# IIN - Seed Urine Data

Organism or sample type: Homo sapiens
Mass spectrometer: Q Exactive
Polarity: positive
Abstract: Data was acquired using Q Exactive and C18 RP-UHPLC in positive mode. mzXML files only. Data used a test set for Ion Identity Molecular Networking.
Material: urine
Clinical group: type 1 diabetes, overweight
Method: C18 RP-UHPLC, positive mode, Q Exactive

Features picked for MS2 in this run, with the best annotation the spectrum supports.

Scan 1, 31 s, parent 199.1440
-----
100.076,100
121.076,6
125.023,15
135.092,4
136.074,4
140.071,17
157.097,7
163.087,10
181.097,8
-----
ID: The ion is C10H19N2O2+.
Peaks: 100.076 C5H10NO+ loss of C5H9NO | 121.076 C7H9N2+ loss of C3H10O2 | 135.092 C8H11N2+ loss of C2H8O2 | 140.071 C7H10NO2+ loss of C3H9N | 157.097 C7H13N2O2+ loss of C3H6

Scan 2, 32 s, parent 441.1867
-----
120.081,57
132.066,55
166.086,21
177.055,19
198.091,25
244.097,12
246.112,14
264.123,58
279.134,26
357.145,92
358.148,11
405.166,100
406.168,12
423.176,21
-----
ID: Ion C20H29N2O9+, likely [M+H]+ of C20H28N2O9; structure open. Likely class: Carboxylic acids and derivatives.
Structure candidates for C20H28N2O9 [M+H]+, most likely first: O=C(CNC(Cc1ccccc1)C(=O)N1CC(O)CC1C(=O)O)C(O)C(O)C(O)CO (in silico) 19% | none of these 81%
Peaks: 120.081 C8H10N+ | 132.066 C5H10NO3+ | 166.086 C9H12NO2+ | 177.055 C10H9O3+ | 198.091 C13H12NO+ | 244.097 C14H14NO3+ | 246.112 C14H16NO3+ | 264.123 C14H18NO4+ | 279.134 C14H19N2O4+ | 357.145 C19H21N2O5+ loss of CH8O4 | 405.166 C20H25N2O7+ loss of 2 H2O | 423.176 C20H27N2O8+ loss of H2O

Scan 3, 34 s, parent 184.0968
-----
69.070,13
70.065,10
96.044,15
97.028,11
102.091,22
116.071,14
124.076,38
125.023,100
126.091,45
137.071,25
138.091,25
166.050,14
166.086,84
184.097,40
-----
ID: The ion is C9H14NO3+.
Peaks: 69.070 C5H9+ | 70.065 C4H8N+ | 96.044 C5H6NO+ loss of C4H8O2 | 97.028 C5H5O2+ loss of C4H9NO | 102.091 C5H12NO+ loss of C4H2O2 | 116.071 C5H10NO2+ loss of C4H4O | 124.076 C7H10NO+ loss of C2H4O2 | 125.023 C6H5O3+ loss of C3H9N | 126.091 C7H12NO+ loss of C2H2O2 | 138.091 C8H12NO+ loss of CH2O2 | 166.086 C9H12NO2+ loss of H2O | 184.097 C9H14NO3+ (precursor)

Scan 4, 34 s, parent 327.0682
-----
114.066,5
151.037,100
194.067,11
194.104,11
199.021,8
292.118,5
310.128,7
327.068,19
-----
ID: Ion C12H16NaO9+, likely [M+Na]+ of C12H16O9; structure open. Likely class: Organooxygen compounds.
Structure candidates for C12H16O9 [M+Na]+, most likely first: CC1=C(OC2OC(C(=O)O)C(O)C(O)C2O)C(=O)C(C)O1 (in silico) 11% | none of these 89%
Peaks: 151.037 C6H8NaO3+ | 199.021 C6H8NaO6+ | 327.068 C12H16NaO9+ (precursor)

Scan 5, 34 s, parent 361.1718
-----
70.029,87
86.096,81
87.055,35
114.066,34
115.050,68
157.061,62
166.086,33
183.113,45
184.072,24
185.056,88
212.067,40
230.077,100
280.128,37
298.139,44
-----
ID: Ion C14H25N4O7+, likely [M+H]+ of C14H24N4O7; structure open.
Peaks: 70.029 C3H4NO+ | 86.096 C5H12N+ | 87.055 C3H7N2O+ | 114.066 C4H8N3O+ | 115.050 C4H7N2O2+ | 157.061 C6H9N2O3+ | 166.086 C9H12NO2+ | 183.113 C9H15N2O2+ | 184.072 C7H10N3O3+ | 185.056 C7H9N2O4+ | 212.067 C8H10N3O4+ | 230.077 C8H12N3O5+ | 280.128 C13H18N3O4+ loss of CH7NO3 | 298.139 C13H20N3O5+ loss of CH5NO2

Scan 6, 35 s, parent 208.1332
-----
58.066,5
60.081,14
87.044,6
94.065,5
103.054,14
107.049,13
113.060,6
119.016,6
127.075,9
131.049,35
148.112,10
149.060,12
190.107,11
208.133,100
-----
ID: The ion is C12H18NO2+.
Peaks: 58.066 C3H8N+ | 60.081 C3H10N+ | 87.044 C4H7O2+ | 94.065 C6H8N+ | 103.054 C8H7+ | 107.049 C7H7O+ | 113.060 C6H9O2+ loss of C6H9N | 127.075 C7H11O2+ loss of C5H7N | 131.049 C9H7O+ loss of C3H11NO | 148.112 C10H14N+ loss of C2H4O2 | 149.060 C9H9O2+ loss of C3H9N | 208.133 C12H18NO2+ (precursor)

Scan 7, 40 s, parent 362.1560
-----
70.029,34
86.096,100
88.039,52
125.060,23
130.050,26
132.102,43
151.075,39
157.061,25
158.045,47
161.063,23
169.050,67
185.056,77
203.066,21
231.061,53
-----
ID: Ion C14H24N3O8+, likely [M+H]+ of C14H23N3O8; structure open. Likely class: Polypeptides.
Structure candidates for C14H23N3O8 [M+H]+, most likely first: Asp-Asp-Ile, CCC(C)C(NC(=O)C(CC(=O)O)NC(=O)C(N)CC(=O)O)C(=O)O 13% | Asp-Asp-Leu, CC(C)CC(NC(=O)C(CC(=O)O)NC(=O)C(N)CC(=O)O)C(=O)O 11% | none of these 76%
Peaks: 70.029 C3H4NO+ | 86.096 C5H12N+ | 88.039 C3H6NO2+ | 125.060 C7H9O2+ | 130.050 C5H8NO3+ | 132.102 C6H14NO2+ | 151.075 C9H11O2+ | 157.061 C6H9N2O3+ | 158.045 C6H8NO4+ | 169.050 C8H9O4+ | 185.056 C7H9N2O4+ | 203.066 C7H11N2O5+ | 231.061 C8H11N2O6+

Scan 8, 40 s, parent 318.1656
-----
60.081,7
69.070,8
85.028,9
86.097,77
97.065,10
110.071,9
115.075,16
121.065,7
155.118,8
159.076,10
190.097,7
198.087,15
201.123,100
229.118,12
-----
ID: Ion C13H24N3O6+, likely [M+H]+ of C13H23N3O6; structure open.
Peaks: 60.081 C3H10N+ | 69.070 C5H9+ | 85.028 C4H5O2+ | 86.097 C5H12N+ | 97.065 C6H9O+ | 110.071 C5H8N3+ | 115.075 C6H11O2+ | 121.065 C8H9O+ | 155.118 C8H15N2O+ | 159.076 C6H11N2O3+ | 190.097 C10H12N3O+ | 198.087 C8H12N3O3+ | 201.123 C9H17N2O3+ | 229.118 C10H17N2O4+ loss of C3H7NO2

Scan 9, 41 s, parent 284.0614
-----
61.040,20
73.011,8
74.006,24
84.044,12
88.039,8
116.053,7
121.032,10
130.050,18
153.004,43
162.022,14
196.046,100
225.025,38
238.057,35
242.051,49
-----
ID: Ion C9H18NO5S2+, likely [M+H]+ of C9H17NO5S2; structure open. Likely class: Carboxylic acids and derivatives.
Structure candidates for C9H17NO5S2 [M+H]+, most likely first: CC(=O)NC(CSCCCS(C)(=O)=O)C(=O)O (in silico) 13% | 2-acetamido-3-(2-ethylsulfonylethylsulfanyl)propanoic acid, CCS(=O)(=O)CCSCC(NC(C)=O)C(=O)O 6% | none of these 81%
Peaks: 73.011 C3H5S+ | 74.006 C2H4NS+ | 84.044 C4H6NO+ | 88.039 C3H6NO2+ | 116.053 C5H10NS+ | 121.032 C4H9O2S+ | 130.050 C5H8NO3+ | 153.004 C4H9O2S2+ | 162.022 C5H8NO3S+ | 196.046 C6H14NO2S2+ loss of C3H4O3 | 225.025 C7H13O4S2+ loss of C2H5NO | 238.057 C8H16NO3S2+ loss of CH2O2 | 242.051 C7H16NO4S2+ loss of C2H2O

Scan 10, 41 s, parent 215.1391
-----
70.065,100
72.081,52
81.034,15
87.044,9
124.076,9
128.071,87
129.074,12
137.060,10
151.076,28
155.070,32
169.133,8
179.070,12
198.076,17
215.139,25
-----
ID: Ion C10H19N2O3+, likely [M+H]+ of C10H18N2O3; structure open. Likely class: Carboxylic acids and derivatives.
Peaks: 70.065 C4H8N+ | 72.081 C4H10N+ | 81.034 C5H5O+ | 87.044 C4H7O2+ | 124.076 C7H10NO+ loss of C3H9NO2 | 128.071 C6H10NO2+ loss of C4H9NO | 137.060 C8H9O2+ loss of C2H10N2O | 151.076 C9H11O2+ loss of CH8N2O | 155.070 C8H11O3+ loss of C2H8N2 | 169.133 C9H17N2O+ loss of CH2O2 | 215.139 C10H19N2O3+ (precursor)

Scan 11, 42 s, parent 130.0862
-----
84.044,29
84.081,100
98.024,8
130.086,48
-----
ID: Ion C6H12NO2+, likely [M+H]+ of C6H11NO2; structure open. Likely class: Carboxylic acids and derivatives.
Structure candidates for C6H11NO2 [M+H]+, most likely first: Pipecolic acid, O=C(O)C1CCCCN1 17% | none of these 83%
Peaks: 84.044 C4H6NO+ loss of C2H6O | 84.081 C5H10N+ loss of CH2O2 | 130.086 C6H12NO2+ (precursor)

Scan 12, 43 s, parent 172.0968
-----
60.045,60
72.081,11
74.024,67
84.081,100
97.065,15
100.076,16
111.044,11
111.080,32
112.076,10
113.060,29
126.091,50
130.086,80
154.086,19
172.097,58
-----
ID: Ion C8H14NO3+, likely [M+H]+ of C8H13NO3; structure open.
Peaks: 60.045 C2H6NO+ | 72.081 C4H10N+ | 74.024 C2H4NO2+ loss of C6H10O | 84.081 C5H10N+ loss of C3H4O3 | 97.065 C6H9O+ loss of C2H5NO2 | 100.076 C5H10NO+ loss of C3H4O2 | 111.044 C6H7O2+ loss of C2H7NO | 111.080 C7H11O+ loss of CH3NO2 | 112.076 C6H10NO+ loss of C2H4O2 | 113.060 C6H9O2+ loss of C2H5NO | 126.091 C7H12NO+ loss of CH2O2 | 130.086 C6H12NO2+ loss of C2H2O | 154.086 C8H12NO2+ loss of H2O | 172.097 C8H14NO3+ (precursor)

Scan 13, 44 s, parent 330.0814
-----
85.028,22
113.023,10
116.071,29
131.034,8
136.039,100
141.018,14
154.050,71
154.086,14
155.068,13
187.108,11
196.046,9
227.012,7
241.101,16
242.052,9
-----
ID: Ion C13H16NO9+, likely [M+H]+ of C13H15NO9; structure open. Likely class: Organooxygen compounds.
Peaks: 85.028 C4H5O2+ | 113.023 C5H5O3+ | 116.071 C5H10NO2+ | 131.034 C5H7O4+ | 136.039 C7H6NO2+ | 141.018 C6H5O4+ | 154.050 C7H8NO3+ | 154.086 C8H12NO2+ | 196.046 C5H10NO7+

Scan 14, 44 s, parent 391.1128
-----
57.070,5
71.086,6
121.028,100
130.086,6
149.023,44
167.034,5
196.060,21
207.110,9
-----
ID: The ion is C18H19N2O8+.
Structure candidates for C9H9NO4 [2M+H]+, most likely first: m-Hydroxyhippuric acid, O=C(O)CNC(=O)c1cccc(O)c1 30% | Salicyluric acid, O=C(O)CNC(=O)c1ccccc1O 18% | 4-Hydroxyhippuric acid, O=C(O)CNC(=O)c1ccc(O)cc1 18% | none of these 34%
Peaks: 57.070 C4H9+ | 71.086 C5H11+ | 121.028 C7H5O2+ | 130.086 C6H12NO2+ | 149.023 C8H5O3+ | 167.034 C8H7O4+ | 196.060 C9H10NO4+

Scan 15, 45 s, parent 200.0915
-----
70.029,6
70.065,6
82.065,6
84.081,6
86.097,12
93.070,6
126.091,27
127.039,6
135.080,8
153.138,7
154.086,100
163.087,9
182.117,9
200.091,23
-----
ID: Ion C9H14NO4+, likely [M+H]+ of C9H13NO4; structure open.
Peaks: 70.029 C3H4NO+ | 70.065 C4H8N+ | 82.065 C5H8N+ | 84.081 C5H10N+ | 86.097 C5H12N+ | 93.070 C7H9+ | 126.091 C7H12NO+ loss of C2H2O3 | 127.039 C6H7O3+ loss of C3H7NO | 154.086 C8H12NO2+ loss of CH2O2 | 200.091 C9H14NO4+ (precursor)

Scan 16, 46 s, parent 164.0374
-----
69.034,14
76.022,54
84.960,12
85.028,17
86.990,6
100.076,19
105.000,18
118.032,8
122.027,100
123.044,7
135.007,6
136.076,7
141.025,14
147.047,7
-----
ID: The ion is C5H10NO3S+. Likely class: Carboxylic acids and derivatives.
Peaks: 69.034 C4H5O+ loss of CH5NO2S | 76.022 C2H6NS+ loss of C3H4O3 | 85.028 C4H5O2+ loss of CH5NOS | 86.990 C3H3OS+ loss of C2H7NO2 | 100.076 C5H10NO+ loss of O2S | 105.000 C3H5O2S+ loss of C2H5NO | 118.032 C4H8NOS+ loss of CH2O2 | 122.027 C3H8NO2S+ loss of C2H2O

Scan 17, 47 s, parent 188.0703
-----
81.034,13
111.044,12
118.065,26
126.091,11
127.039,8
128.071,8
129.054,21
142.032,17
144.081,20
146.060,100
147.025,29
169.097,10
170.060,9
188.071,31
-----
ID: The ion is C11H10NO2+. Possibly formed in the source.
Peaks: 81.034 C5H5O+ | 111.044 C6H7O2+ loss of C5H3N | 118.065 C8H8N+ loss of C3H2O2 | 144.081 C10H10N+ loss of CO2 | 146.060 C9H8NO+ loss of C2H2O | 170.060 C11H8NO+ loss of H2O | 188.071 C11H10NO2+ (precursor)

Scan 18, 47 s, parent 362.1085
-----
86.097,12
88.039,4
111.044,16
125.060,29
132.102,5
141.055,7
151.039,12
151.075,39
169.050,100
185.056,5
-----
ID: Ion C14H20NO10+, likely [M+NH4]+ of C14H16O10; structure open.
Peaks: 111.044 C6H7O2+ | 125.060 C7H9O2+ | 141.055 C7H9O3+ | 151.039 C8H7O3+ | 151.075 C9H11O2+ | 169.050 C8H9O4+

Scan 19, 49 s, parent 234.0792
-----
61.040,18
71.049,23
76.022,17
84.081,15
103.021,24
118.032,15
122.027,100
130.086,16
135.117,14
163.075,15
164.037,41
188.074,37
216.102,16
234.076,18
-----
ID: Ion C9H16NO4S+, likely [M+H]+ of C9H15NO4S; structure open. Likely class: Carboxylic acids and derivatives.
Peaks: 71.049 C4H7O+ | 76.022 C2H6NS+ | 84.081 C5H10N+ | 103.021 C4H7OS+ | 118.032 C4H8NOS+ | 122.027 C3H8NO2S+ | 130.086 C6H12NO2+ | 164.037 C5H10NO3S+ loss of C4H6O | 188.074 C8H14NO2S+ loss of CH2O2

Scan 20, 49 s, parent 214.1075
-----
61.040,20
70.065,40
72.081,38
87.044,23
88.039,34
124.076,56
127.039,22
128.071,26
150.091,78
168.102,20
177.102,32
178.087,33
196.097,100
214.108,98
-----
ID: Ion C10H16NO4+, likely [M+H]+ of C10H15NO4; structure open.
Peaks: 70.065 C4H8N+ | 72.081 C4H10N+ | 87.044 C4H7O2+ | 88.039 C3H6NO2+ | 124.076 C7H10NO+ loss of C3H6O3 | 127.039 C6H7O3+ loss of C4H9NO | 128.071 C6H10NO2+ loss of C4H6O2 | 150.091 C9H12NO+ loss of CH2O2 + H2O | 168.102 C9H14NO2+ loss of CH2O2 | 178.087 C10H12NO2+ loss of 2 H2O | 196.097 C10H14NO3+ loss of H2O | 214.108 C10H16NO4+ (precursor)

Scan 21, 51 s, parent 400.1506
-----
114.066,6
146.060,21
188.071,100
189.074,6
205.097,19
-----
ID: No confident match or formula.

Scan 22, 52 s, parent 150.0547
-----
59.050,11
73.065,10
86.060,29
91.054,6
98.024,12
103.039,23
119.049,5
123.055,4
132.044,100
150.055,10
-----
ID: The ion is C8H8NO2+.
Peaks: 91.054 C7H7+ loss of CHNO2 | 98.024 C4H4NO2+ loss of C4H4 | 132.044 C8H6NO+ loss of H2O | 150.055 C8H8NO2+ (precursor)

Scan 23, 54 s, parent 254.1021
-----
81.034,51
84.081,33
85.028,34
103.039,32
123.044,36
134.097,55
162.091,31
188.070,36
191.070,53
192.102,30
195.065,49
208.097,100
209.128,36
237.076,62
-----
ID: The ion is C12H16NO5+. Likely class: Carboxylic acids and derivatives.
Peaks: 81.034 C5H5O+ | 84.081 C5H10N+ | 85.028 C4H5O2+ | 103.039 C4H7O3+ | 123.044 C7H7O2+ | 134.097 C9H12N+ | 162.091 C10H12NO+ loss of C2H4O4 | 188.070 C11H10NO2+ loss of CH6O3 | 191.070 C11H11O3+ loss of CH5NO2 | 192.102 C11H14NO2+ loss of CH2O3 | 195.065 C10H11O4+ loss of C2H5NO | 208.097 C11H14NO3+ loss of CH2O2 | 237.076 C12H13O5+ loss of NH3

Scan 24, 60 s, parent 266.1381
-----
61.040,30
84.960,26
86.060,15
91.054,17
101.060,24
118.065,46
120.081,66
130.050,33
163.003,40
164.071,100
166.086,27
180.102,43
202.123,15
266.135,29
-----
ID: The ion is C14H20NO4+. Likely class: Carboxylic acids and derivatives.
Peaks: 86.060 C4H8NO+ | 91.054 C7H7+ | 101.060 C5H9O2+ | 118.065 C8H8N+ | 120.081 C8H10N+ | 130.050 C5H8NO3+ | 164.071 C9H10NO2+ | 166.086 C9H12NO2+ | 180.102 C10H14NO2+ loss of C4H6O2 | 202.123 C13H16NO+ loss of CH2O2 + H2O

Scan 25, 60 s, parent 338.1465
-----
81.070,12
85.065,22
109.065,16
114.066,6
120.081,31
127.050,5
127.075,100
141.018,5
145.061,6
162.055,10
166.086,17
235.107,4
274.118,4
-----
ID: The ion is C13H24NO9+.
Peaks: 81.070 C6H9+ | 85.065 C5H9O+ | 109.065 C7H9O+ | 127.075 C7H11O2+ | 141.018 C6H5O4+ | 162.055 C9H8NO2+ | 166.086 C9H12NO2+

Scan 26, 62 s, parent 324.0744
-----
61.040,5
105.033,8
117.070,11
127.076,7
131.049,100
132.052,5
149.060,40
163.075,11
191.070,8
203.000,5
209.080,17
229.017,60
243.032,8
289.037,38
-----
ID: Ion C11H18NO8S+, likely [M+NH4]+ of C11H14O8S; structure open.
Structure candidates for C11H14O8S [M+NH4]+, most likely first: 4-hydroxy-5-(4-hydroxy-3-sulfooxyphenyl)pentanoic acid, O=C(O)CCC(O)Cc1ccc(O)c(OS(=O)(=O)O)c1 25% | 4-Hydroxy-5-(3',4'-dihydroxyphenyl)-valeric acid 4'-sulfate, O=C(O)CCC(O)Cc1ccc(OS(=O)(=O)O)c(O)c1 7% | 4-hydroxy-5-(dihydroxyphenyl)-valeric acid-O-sulphate, O=C(CCC(O)Cc1ccc(O)c(O)c1)OS(=O)(=O)O 3% | none of these 65%
Peaks: 105.033 C7H5O+ | 117.070 C9H9+ | 127.076 C7H11O2+ | 131.049 C9H7O+ | 149.060 C9H9O2+ | 163.075 C10H11O2+ | 203.000 C7H7O5S+ | 229.017 C9H9O5S+ loss of C2H9NO3 | 243.032 C10H11O5S+ loss of CH7NO3 | 289.037 C11H13O7S+ loss of H2O + NH3

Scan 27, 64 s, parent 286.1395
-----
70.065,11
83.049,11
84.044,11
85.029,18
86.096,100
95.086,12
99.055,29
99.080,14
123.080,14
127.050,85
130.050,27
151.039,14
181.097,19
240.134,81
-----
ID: The ion is C12H20N3O5+. Likely class: Carboxylic acids and derivatives.
Peaks: 70.065 C4H8N+ | 83.049 C5H7O+ | 84.044 C4H6NO+ | 85.029 C4H5O2+ | 86.096 C5H12N+ | 95.086 C7H11+ | 99.055 C4H7N2O+ | 99.080 C6H11O+ | 123.080 C8H11O+ | 127.050 C5H7N2O2+ | 130.050 C5H8NO3+ | 151.039 C8H7O3+ | 181.097 C9H13N2O2+ | 240.134 C11H18N3O3+ loss of CH2O2

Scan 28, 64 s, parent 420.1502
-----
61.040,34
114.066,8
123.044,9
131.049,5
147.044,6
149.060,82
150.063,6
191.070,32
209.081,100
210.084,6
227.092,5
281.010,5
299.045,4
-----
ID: Ion C17H26NO11+, likely [M+NH4]+ of C17H22O11; structure open.
Structure candidates for C17H22O11 [M+NH4]+, most likely first: O=C(CCC(O)Cc1ccc(O)c(O)c1)OC1OC(C(=O)O)C(O)C(O)C1O 18% | O=C(CCC(O)Cc1cc(O)cc(O)c1)OC1OC(C(=O)O)C(O)C(O)C1O 4% | none of these 78%
Peaks: 123.044 C7H7O2+ | 131.049 C9H7O+ | 147.044 C9H7O2+ | 149.060 C9H9O2+ | 191.070 C11H11O3+ | 209.081 C11H13O4+ | 227.092 C11H15O5+

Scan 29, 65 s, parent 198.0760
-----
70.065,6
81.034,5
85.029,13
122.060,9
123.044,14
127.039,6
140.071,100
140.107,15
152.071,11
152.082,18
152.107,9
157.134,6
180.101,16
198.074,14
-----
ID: Ion C9H12NO4+, likely [M+H]+ of C9H11NO4; structure open.
Peaks: 70.065 C4H8N+ | 81.034 C5H5O+ | 85.029 C4H5O2+ | 122.060 C7H8NO+ loss of C2H4O3 | 123.044 C7H7O2+ loss of C2H5NO2 | 127.039 C6H7O3+ loss of C3H5NO | 140.071 C7H10NO2+ loss of C2H2O2 | 152.071 C8H10NO2+ loss of CH2O2 | 198.074 C9H12NO4+ (precursor)

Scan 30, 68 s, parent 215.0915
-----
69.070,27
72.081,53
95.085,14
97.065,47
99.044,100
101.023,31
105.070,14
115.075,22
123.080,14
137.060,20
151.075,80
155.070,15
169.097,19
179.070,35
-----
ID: Ion C10H15O5+, likely [M+H]+ of C10H14O5; structure open.
Structure candidates for C10H14O5 [M+H]+, most likely first: 5-(2-methyl-5-oxooxolan-2-yl)-4-oxopentanoic acid, CC1(CC(=O)CCC(=O)O)CCC(=O)O1 21% | O=C1CCC(=O)OC2(O)CCCCC2O1 5% | CC1OC(=O)CCC(=O)CC(O)C2OC12 3% | CC12CCCC(CCC(=O)O)(O1)C(=O)O2 3% | none of these 68%
Peaks: 69.070 C5H9+ | 95.085 C7H11+ | 97.065 C6H9O+ | 99.044 C5H7O2+ | 101.023 C4H5O3+ | 105.070 C8H9+ | 115.075 C6H11O2+ | 123.080 C8H11O+ loss of C2H4O4 | 137.060 C8H9O2+ loss of C2H6O3 | 151.075 C9H11O2+ loss of CH2O2 + H2O | 155.070 C8H11O3+ loss of C2H4O2 | 179.070 C10H11O3+ loss of 2 H2O

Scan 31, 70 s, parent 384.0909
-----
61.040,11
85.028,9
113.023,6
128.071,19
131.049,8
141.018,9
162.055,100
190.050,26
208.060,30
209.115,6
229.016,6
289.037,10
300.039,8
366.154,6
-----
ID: Ion C16H18NO10+, likely [M+H]+ of C16H17NO10; structure open. Likely class: Organooxygen compounds.
Peaks: 85.028 C4H5O2+ | 113.023 C5H5O3+ | 128.071 C6H10NO2+ | 131.049 C9H7O+ | 141.018 C6H5O4+ | 162.055 C9H8NO2+ | 190.050 C10H8NO3+ | 208.060 C10H10NO4+

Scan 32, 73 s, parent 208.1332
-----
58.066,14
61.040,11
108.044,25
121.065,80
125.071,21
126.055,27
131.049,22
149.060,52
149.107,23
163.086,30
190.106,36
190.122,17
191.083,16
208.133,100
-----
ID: The ion is C12H18NO2+.
Peaks: 58.066 C3H8N+ | 108.044 C6H6NO+ | 121.065 C8H9O+ loss of C4H9NO | 126.055 C6H8NO2+ loss of C6H10 | 131.049 C9H7O+ loss of C3H11NO | 149.060 C9H9O2+ loss of C3H9N | 190.122 C12H16NO+ loss of H2O | 208.133 C12H18NO2+ (precursor)

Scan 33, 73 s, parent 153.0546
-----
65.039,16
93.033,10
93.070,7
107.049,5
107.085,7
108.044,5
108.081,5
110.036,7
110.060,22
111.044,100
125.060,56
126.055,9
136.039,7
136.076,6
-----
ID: The ion is C8H9O3+.
Peaks: 65.039 C5H5+ loss of C3H4O3 | 93.033 C6H5O+ loss of C2H4O2 | 107.049 C7H7O+ loss of CH2O2 | 111.044 C6H7O2+ loss of C2H2O | 125.060 C7H9O2+ loss of CO
